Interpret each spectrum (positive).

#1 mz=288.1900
72.081;100 C4H10N+,
84.081;14 C5H10N+,
86.097;74 C5H12N+,
116.071;21 C5H10NO2+,
129.102;33 C6H13N2O+,
130.087;16 C6H12NO2+,
132.102;38 C6H14NO2+,
143.118;14 C7H15N2O+,
157.097;20 C7H13N2O2+,
189.123;25 C8H17N2O3+ loss of C5H9NO
What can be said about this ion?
C13H26N3O4+; most likely C13H25N3O4 as [M+H]+. No structure assigned. Likely class: Polypeptides. Retention time: 1.7 min.
Chance of each structure for C13H25N3O4 [M+H]+: Val-Gly-Ile, CCC(C)C(NC(=O)CNC(=O)C(N)C(C)C)C(=O)O 36%; Val-Gly-Leu, CC(C)CC(NC(=O)CNC(=O)C(N)C(C)C)C(=O)O 9%; other 55%

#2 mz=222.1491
58.066;10 C3H8N+,
68.050;10 C4H6N+,
99.044;7 C5H7O2+,
108.081;16 C7H10N+,
120.081;9 C8H10N+,
122.097;9 C8H12N+,
150.092;33 C9H12NO+ loss of C4H8O,
179.107;7 C11H15O2+ loss of C2H5N,
204.139;7 C13H18NO+ loss of H2O,
222.149;100 precursor
Which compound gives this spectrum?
Ion formula C13H20NO2+; adduct and structure open. Retention time: 1.7 min.

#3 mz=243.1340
84.045;69 C4H6NO+,
86.097;100 C5H12N+,
102.091;7,
129.066;7 C5H9N2O2+,
132.102;66 C6H14NO2+,
141.066;6,
197.129;51 C10H17N2O2+ loss of CH2O2,
243.134;11 precursor
Annotation?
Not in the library, but it fragments like Pyroglutamylvaline (CC(C)C(NC(=O)C1CCC(=O)N1)C(=O)O) offset by +14.0157 = +CH2. Likely C11H18N2O4, observed as [M+H]+. Suggests one more CH2 (methylated form or homolog). Treat the relationship as a lead only. Retention time: 1.7 min.

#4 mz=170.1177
55.055;45 C4H7+,
79.054;40 C6H7+ loss of C3H9NO2,
83.086;83 C6H11+ loss of C3H5NO2,
97.101;94 C7H13+ loss of C2H3NO2,
107.086;89 C8H11+ loss of CH5NO2,
124.112;41 C8H14N+ loss of CH2O2,
125.096;100 C8H13O+ loss of CH3NO,
135.080;39 C9H11O+ loss of H2O + NH3,
142.123;30 C8H16NO+ loss of CO,
170.118;62 precursor
Best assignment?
Ion formula C9H16NO2+; adduct and structure open. Retention time: 1.9 min.

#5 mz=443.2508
70.065;73 C4H8N+,
72.081;87 C4H10N+,
86.097;100 C5H12N+,
116.071;67 C5H10NO2+,
120.081;19 C8H10N+,
187.108;29 C8H15N2O3+,
201.124;62 C9H17N2O3+,
215.103;21 C9H15N2O4+,
229.119;47 C10H17N2O4+,
229.154;32 C11H21N2O3+
What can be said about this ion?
C20H35N4O7+; most likely C20H34N4O7 as [M+H]+. No structure assigned. Retention time: 1.9 min.

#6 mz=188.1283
69.070;16 C5H9+,
83.086;20 C6H11+,
97.101;26 C7H13+ loss of C2H5NO3,
107.086;36 C8H11+ loss of CH7NO3,
125.096;45 C8H13O+ loss of CH5NO2,
135.080;26 C9H11O+ loss of 2 H2O + NH3,
142.087;21 C7H12NO2+ loss of C2H6O,
142.123;21 C8H16NO+ loss of CH2O2,
153.091;23 C9H13O2+ loss of H2O + NH3,
170.118;100 C9H16NO2+ loss of H2O
Annotation?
C9H18NO3+; most likely C9H17NO3 as [M+H]+. No structure assigned. Likely class: Fatty Acyls. Retention time: 1.9 min.
Chance of each structure for C9H17NO3 [M+H]+: 9-amino-9-oxononanoic acid, NC(=O)CCCCCCCC(=O)O 32%; 8-amino-7-oxononanoic acid, CC(N)C(=O)CCCCCC(=O)O 7%; 8-amino-2-methyl-8-oxooctanoic acid, CC(CCCCCC(N)=O)C(=O)O 5%; other 56%

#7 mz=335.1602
70.065;14 C4H8N+,
86.096;11 C5H12N+,
98.060;13 C5H8NO+,
116.071;9 C5H10NO2+,
120.081;8 C8H10N+,
126.055;7 C6H8NO2+,
132.081;17 C9H10N+,
136.062;14,
192.102;100 C11H14NO2+,
335.158;8 precursor
What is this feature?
C17H23N2O5+; most likely C17H22N2O5 as [M+H]+. No structure assigned. Retention time: 1.9 min.

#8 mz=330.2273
76.076;10 C3H10NO+,
81.070;8 C6H9+,
84.081;5 C5H10N+,
115.039;5 C5H7O3+,
116.071;5 C5H10NO2+,
116.107;100 C6H14NO+,
123.117;26 C9H15+,
142.123;4 C8H16NO+,
330.228;39 precursor
Annotation?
C17H32NO5+; most likely C17H31NO5 as [M+H]+. No structure assigned. Likely class: Fatty Acyls. Retention time: 1.9 min.
Chance of each structure for C17H31NO5 [M+H]+: COCCN1C(C)(C)CC(OC(=O)CCCC(=O)O)CC1(C)C (in silico) 9%; COCCN1C(C)(C)CC(OC(=O)CCC(=O)OC)CC1(C)C (in silico) 6%; other 85%

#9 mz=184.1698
57.070;7 C4H9+,
62.060;72 C2H8NO+,
67.055;7 C5H7+,
81.070;59 C6H9+,
84.960;12,
95.086;13 C7H11+ loss of C4H11NO,
123.117;100 C9H15+ loss of C2H7NO,
124.120;5,
184.170;7 precursor
Which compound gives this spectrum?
Ion formula C11H22NO+; adduct and structure open. Retention time: 1.9 min.

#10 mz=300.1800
69.070;16 C5H9+,
70.065;35 C4H8N+,
86.060;65 C4H8NO+,
86.097;10 C5H12N+,
100.076;33 C5H10NO+,
112.076;13 C6H10NO+,
116.071;86 C5H10NO2+,
123.117;9 C9H15+,
168.138;100 C10H18NO+,
300.181;41 precursor
Annotation?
Ion formula C15H26NO5+; adduct and structure open. Retention time: 1.9 min.

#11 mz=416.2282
81.070;10 C6H9+,
84.081;7 C5H10N+,
102.091;6 C5H12NO+,
115.039;7 C5H7O3+,
123.117;33 C9H15+,
145.050;21 C6H9O4+,
159.065;7 C7H11O4+,
202.107;100 C9H16NO4+,
216.123;29 C10H18NO4+,
416.228;42 precursor
Which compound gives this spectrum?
C20H34NO8+; most likely C20H33NO8 as [M+H]+. No structure assigned. Retention time: 1.9 min.

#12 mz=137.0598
55.935;7,
67.055;10 C5H7+ loss of C3H2O2,
79.054;55 C6H7+ loss of C2H2O2,
81.034;100 C5H5O+ loss of C3H4O,
81.070;43 C6H9+ loss of C2O2,
91.054;21 C7H7+ loss of CH2O2,
95.049;13 C6H7O+ loss of C2H2O,
109.065;34 C7H9O+ loss of CO,
128.951;19,
137.060;43 precursor
Best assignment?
Ion formula C8H9O2+; adduct and structure open. Retention time: 1.9 min.

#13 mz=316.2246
72.081;11 C4H10N+,
86.097;100 C5H12N+,
102.091;17 C5H12NO+,
116.071;4 C5H10NO2+,
123.117;4 C9H15+,
132.102;12 C6H14NO2+,
134.045;4 C4H8NO4+,
157.134;41 C8H17N2O+,
185.129;28 C9H17N2O2+,
203.139;15 C9H19N2O3+
Annotation?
C15H30N3O4+; most likely C15H29N3O4 as [M+H]+. No structure assigned. Retention time: 2.0 min.

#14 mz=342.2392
70.065;84 C4H8N+,
84.045;6 C4H6NO+,
86.097;24 C5H12N+,
116.071;8 C5H10NO2+,
183.149;12 C10H19N2O+,
211.144;9 C11H19N2O2+,
229.155;100 C11H21N2O3+,
230.159;7,
342.239;13 precursor
What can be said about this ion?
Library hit: diprotin A; C17H31N3O4; [M+H]+; CCC(C)C(N)C(=O)N1CCCC1C(=O)NC(C(=O)O)C(C)CC. Isomers are not excluded. (Organic acids and derivatives / Carboxylic acids and derivatives). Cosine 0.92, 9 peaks. Retention time: 2.0 min.

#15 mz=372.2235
59.050;18 C3H7O+,
70.065;19,
72.081;11,
86.097;34,
87.044;11 C4H7O2+,
89.060;35 C4H9O2+,
116.071;11,
117.055;100 C5H9O3+,
133.086;24 C6H13O3+,
213.986;20
What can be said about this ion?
Ion formula C15H34NO9+; adduct and structure open. Likely class: Carboxylic acids and derivatives. Retention time: 2.0 min.

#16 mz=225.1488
81.070;10 C6H9+,
85.029;91 C4H5O2+,
109.101;13 C8H13+,
121.101;6 C9H13+,
123.117;100 C9H15+,
124.120;4,
125.060;6 C7H9O2+,
149.096;12 C10H13O+ loss of C3H8O2,
189.127;6 C13H17O+ loss of 2 H2O,
207.138;23 C13H19O2+ loss of H2O
Annotation?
Ion formula C13H21O3+; adduct and structure open. Retention time: 2.0 min.

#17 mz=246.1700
69.034;16 C4H5O+,
70.065;36 C4H8N+,
72.081;32 C4H10N+,
83.049;11 C5H7O+,
86.097;100 C5H12N+,
120.081;24 C8H10N+,
132.102;21 C6H14NO2+,
154.123;11 C9H16NO+ loss of C3H8O3,
182.118;44 C10H16NO2+ loss of C2H8O2,
200.128;33 C10H18NO3+ loss of C2H6O
Best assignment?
Ion formula C12H24NO4+; adduct and structure open. Likely class: Carboxylic acids and derivatives. Retention time: 2.0 min.

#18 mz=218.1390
95.086;8 C7H11+,
97.065;24 C6H9O+,
113.096;12 C7H13O+,
115.075;5 C6H11O2+,
143.070;5 C7H11O3+ loss of C3H9NO,
155.107;100 C9H15O2+ loss of CH5NO2,
156.110;5,
201.112;12 C10H17O4+ loss of NH3
What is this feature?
Ion formula C10H20NO4+; adduct and structure open. Retention time: 2.0 min.

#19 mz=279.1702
58.066;42 C3H8N+,
81.070;15 C6H9+,
86.097;100 C5H12N+,
120.081;47 C8H10N+,
123.117;36 C9H15+,
149.023;14 C8H5O3+,
171.125;51,
202.107;29,
216.123;17,
258.169;18
What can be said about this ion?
C15H23N2O3+; most likely C15H22N2O3 as [M+H]+. No structure assigned. Likely class: Carboxylic acids and derivatives. Retention time: 2.0 min.

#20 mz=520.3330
87.044;9 C4H7O2+,
89.060;100 C4H9O2+ from *CCOCCO,
133.086;62 C6H13O3+ from *CCOCCOCCO,
177.112;19 C8H17O4+ from *CCOCCOCCOCCO,
503.306;6 C22H47O12+ loss of NH3
Best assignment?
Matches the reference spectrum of undecaethylene glycol. Formula C22H46O12, ion [M+NH4]+, structure OCCOCCOCCOCCOCCOCCOCCOCCOCCOCCOCCO. Retention time: 2.0 min.

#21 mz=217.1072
55.055;9 C4H7+,
83.049;16 C5H7O+,
89.060;15 C4H9O2+,
101.060;16 C5H9O2+,
111.044;66 C6H7O2+,
129.055;23 C6H9O3+ loss of C4H8O2,
155.070;100 C8H11O3+ loss of C2H6O2,
173.081;93 C8H13O4+ loss of C2H4O,
199.097;9 C10H15O4+ loss of H2O,
217.107;65 precursor
What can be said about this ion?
Ion formula C10H17O5+; adduct and structure open. Retention time: 2.1 min.

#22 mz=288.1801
58.066;8 C3H8N+,
72.081;8 C4H10N+,
74.060;100 C3H8NO+,
86.097;7 C5H12N+,
100.076;12 C5H10NO+,
106.050;7 C3H8NO3+,
123.117;7 C9H15+,
156.113;4,
156.139;14 C9H18NO+,
288.180;51 precursor
What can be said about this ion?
C14H26NO5+; most likely C14H25NO5 as [M+H]+. No structure assigned. Retention time: 2.1 min.
Chance of each structure for C14H25NO5 [M+H]+: COC(=O)CCC(=O)OC1CC(C)(C)N(O)C(C)(C)C1 16%; CC1(C)CC(OC(=O)CCCC(=O)O)CC(C)(C)N1O (in silico) 11%; CC(CC(=O)O)C(=O)OC1CC(C)(C)N(O)C(C)(C)C1 4%; other 69%

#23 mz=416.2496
59.050;19 C3H7O+,
72.081;15,
86.097;42,
87.044;28 C4H7O2+,
89.060;54 C4H9O2+,
116.071;11,
117.055;100 C5H9O3+,
133.086;33 C6H13O3+,
161.081;11 C7H13O4+,
177.112;12 C8H17O4+
Identity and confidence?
Ion formula C17H38NO10+; adduct and structure open. Retention time: 2.1 min.

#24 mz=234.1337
89.060;6 C4H9O2+,
101.060;4 C5H9O2+,
111.044;24 C6H7O2+,
129.055;8 C6H9O3+,
155.070;35 C8H11O3+ loss of C2H9NO2,
173.081;51 C8H13O4+ loss of C2H7NO,
199.097;7 C10H15O4+ loss of H2O + NH3,
217.107;100 C10H17O5+ loss of NH3,
218.111;6
Best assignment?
Ion formula C10H20NO5+; adduct and structure open. Retention time: 2.1 min.

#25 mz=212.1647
67.055;12 C5H7+,
71.050;18 C4H7O+,
86.097;11 C5H12N+,
87.044;10 C4H7O2+,
93.070;12 C7H9+,
97.065;100 C6H9O+,
109.101;21 C8H13+,
151.112;15 C10H15O+ loss of C2H7NO,
195.138;57 C12H19O2+ loss of NH3,
212.164;56 precursor
What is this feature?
Ion formula C12H22NO2+; adduct and structure open. Retention time: 2.1 min.

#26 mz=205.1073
59.050;100 C3H7O+,
69.034;13 C4H5O+,
87.044;82 C4H7O2+,
101.060;70 C5H9O2+,
105.055;8 C4H9O3+,
119.070;38 C5H11O3+ loss of C4H6O2
Identity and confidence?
C9H17O5+; most likely C9H16O5 as [M+H]+. No structure assigned. Retention time: 2.1 min.
Chance of each structure for C9H16O5 [M+H]+: [(2R)-4-methoxy-4-oxobutan-2-yl] (3R)-3-hydroxybutanoate, COC(=O)CC(C)OC(=O)CC(C)O (in silico) 11%; other 89%

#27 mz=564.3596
87.044;10 C4H7O2+,
89.060;100 C4H9O2+ from *CCOCCO,
133.086;61 C6H13O3+ from *CCOCCOCCO,
177.112;17 C8H17O4+ from *CCOCCOCCOCCO
Best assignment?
[M+NH4]+, C24H50O13, OCCOCCOCCOCCOCCOCCOCCOCCOCCOCCOCCOCCO, dodecaethylene glycol [level 2]. Retention time: 2.1 min.

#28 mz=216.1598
56.050;13 C3H6N+,
72.081;48 C4H10N+,
74.060;100 C3H8NO+,
76.040;35 C2H6NO2+,
81.070;18 C6H9+,
100.076;31 C5H10NO+,
123.117;39 C9H15+ loss of C2H7NO3,
141.055;13,
155.070;16,
173.081;15
Which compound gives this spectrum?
C11H22NO3+; most likely C11H21NO3 as [M+H]+. No structure assigned. Retention time: 2.1 min.
Chance of each structure for C11H21NO3 [M+H]+: (1-hydroxy-2,2,6,6-tetramethylpiperidin-4-yl) acetate, CC(=O)OC1CC(C)(C)N(O)C(C)(C)C1 (in silico) 9%; (1-hydroxy-2,2,5,6-tetramethylpiperidin-4-yl) acetate, CC(=O)OC1CC(C)(C)N(O)C(C)C1C 5%; (4-hydroxy-2,2,6,6-tetramethylpiperidin-1-yl) acetate, CC(=O)ON1C(C)(C)CC(O)CC1(C)C 4%; other 82%

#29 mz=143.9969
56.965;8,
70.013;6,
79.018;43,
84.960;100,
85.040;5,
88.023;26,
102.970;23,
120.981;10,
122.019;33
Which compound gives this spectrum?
No annotation. Retention time: 2.1 min.

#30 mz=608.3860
87.044;12 C4H7O2+,
89.060;100 C4H9O2+,
131.070;4,
133.086;59 C6H13O3+,
177.112;16 C8H17O4+
What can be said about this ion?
C26H54O14, [M+NH4]+: HO-PEG13-OH or an isomer (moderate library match). OCCOCCOCCOCCOCCOCCOCCOCCOCCOCCOCCOCCOCCO. Retention time: 2.2 min.

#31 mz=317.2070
72.081;14 C4H10N+,
86.097;37 C5H12N+,
88.039;21 C3H6NO2+,
132.081;11 C9H10N+,
132.102;11 C6H14NO2+,
134.045;48 C4H8NO4+,
144.081;14 C10H10N+,
158.118;100 C8H16NO2+,
159.092;42 C10H11N2+,
301.154;22
Identity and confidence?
C15H29N2O5+; most likely C15H28N2O5 as [M+H]+. No structure assigned. Retention time: 2.2 min.

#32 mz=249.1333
83.049;18 C5H7O+,
111.044;100 C6H7O2+,
115.076;69 C6H11O2+,
129.055;44 C6H9O3+,
143.070;43 C7H11O3+,
155.070;40 C8H11O3+ loss of C3H10O3,
161.081;45 C7H13O4+ loss of C4H8O2,
173.081;31 C8H13O4+ loss of C3H8O2,
187.097;42 C9H15O4+ loss of C2H6O2,
217.107;39 C10H17O5+ loss of CH4O
Which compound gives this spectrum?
C11H21O6+; most likely C11H20O6 as [M+H]+. No structure assigned. Retention time: 2.2 min.
Chance of each structure for C11H20O6 [M+H]+: 6-O-[2-(2-hydroxyethoxy)ethyl] 1-O-methyl hexanedioate, COC(=O)CCCCC(=O)OCCOCCO (in silico) 13%; O=C(O)CCCCCC(=O)OCCOCCO (in silico) 4%; other 83%

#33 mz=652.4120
87.044;15 C4H7O2+,
89.060;100 C4H9O2+,
131.070;4 C6H11O3+,
133.086;62 C6H13O3+,
177.112;17 C8H17O4+
Best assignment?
Tentative: HO-PEG14-OH (C28H58O15, [M+NH4]+), O(CCOCCO)CCOCCOCCOCCOCCOCCOCCOCCOCCOCCOCCOCCO, or a close isomer. Retention time: 2.2 min.

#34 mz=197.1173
74.931;5,
93.070;9 C7H9+,
107.086;33 C8H11+ loss of C3H6O3,
121.065;5 C8H9O+ loss of C3H8O2,
133.101;32 C10H13+ loss of CH2O2 + H2O,
135.117;52 C10H15+ loss of CH2O3,
161.096;27 C11H13O+ loss of 2 H2O,
179.107;100 C11H15O2+ loss of H2O,
180.110;5,
197.117;93 precursor
Identity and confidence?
Loliolide, C11H16O3, [M+H]+, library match (level 2). SMILES CC1(C)CC(O)CC2(C)OC(=O)C=C12. Retention time: 2.2 min.

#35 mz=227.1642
71.050;22 C4H7O+,
99.044;18 C5H7O2+,
109.101;100 C8H13+,
121.101;18 C9H13+,
123.081;42 C8H11O+,
125.096;57 C8H13O+,
127.112;40 C8H15O+,
151.112;42 C10H15O+ loss of C3H8O2,
191.143;18 C13H19O+ loss of 2 H2O,
209.154;43 C13H21O2+ loss of H2O
Which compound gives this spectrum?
Ion formula C13H23O3+; adduct and structure open. Retention time: 2.2 min.

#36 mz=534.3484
59.050;86 C3H7O+,
70.066;23,
86.097;46,
87.044;19 C4H7O2+,
89.060;100 C4H9O2+,
103.075;97 C5H11O2+,
120.081;16,
133.086;72 C6H13O3+,
147.102;31 C7H15O3+,
177.112;13 C8H17O4+
Identity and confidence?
Ion formula C23H52NO12+; adduct and structure open. Likely class: Organooxygen compounds. Retention time: 2.2 min.

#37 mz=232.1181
56.050;12 C3H6N+,
57.070;100 C4H9+,
74.060;44 C3H8NO+,
85.065;18 C5H9O+,
102.055;42 C4H8NO2+,
120.066;65 C4H10NO3+,
130.050;11 C5H8NO3+,
133.101;4,
186.113;5 C9H16NO3+ loss of CH2O2,
214.107;15 C10H16NO4+ loss of H2O
What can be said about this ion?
C10H18NO5+; most likely C10H17NO5 as [M+H]+. No structure assigned. Retention time: 2.3 min.
Chance of each structure for C10H17NO5 [M+H]+: CCC(C)C(=O)C(=O)NC(C(=O)O)C(C)O (in silico) 8%; CC(C)CC(=O)C(=O)NC(C(=O)O)C(C)O (in silico) 7%; 4-hydroxy-2-(2-oxohexanoylamino)butanoic acid, CCCCC(=O)C(=O)NC(CCO)C(=O)O 7%; 2-amino-3-(3-methyl-2-oxopentanoyl)oxybutanoic acid, CCC(C)C(=O)C(=O)OC(C)C(N)C(=O)O 5%; other 73%

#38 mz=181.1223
72.081;11,
79.054;14 C6H7+,
93.070;47 C7H9+ loss of C4H8O2,
107.086;13 C8H11+ loss of C3H6O2,
121.101;100 C9H13+ loss of C2H4O2,
123.081;17 C8H11O+ loss of C3H6O,
135.117;21 C10H15+ loss of CH2O2,
145.101;9 C11H13+ loss of 2 H2O,
163.112;24 C11H15O+ loss of H2O,
181.122;15 precursor
Best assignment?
Ion formula C11H17O2+; adduct and structure open. Retention time: 2.3 min.

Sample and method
Source given for the study: environmental samples
MS platform: Q Exactive
Preparation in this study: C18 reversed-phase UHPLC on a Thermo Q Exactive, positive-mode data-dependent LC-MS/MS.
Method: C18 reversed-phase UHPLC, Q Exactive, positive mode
Data set: EMP 500 Metabolomics
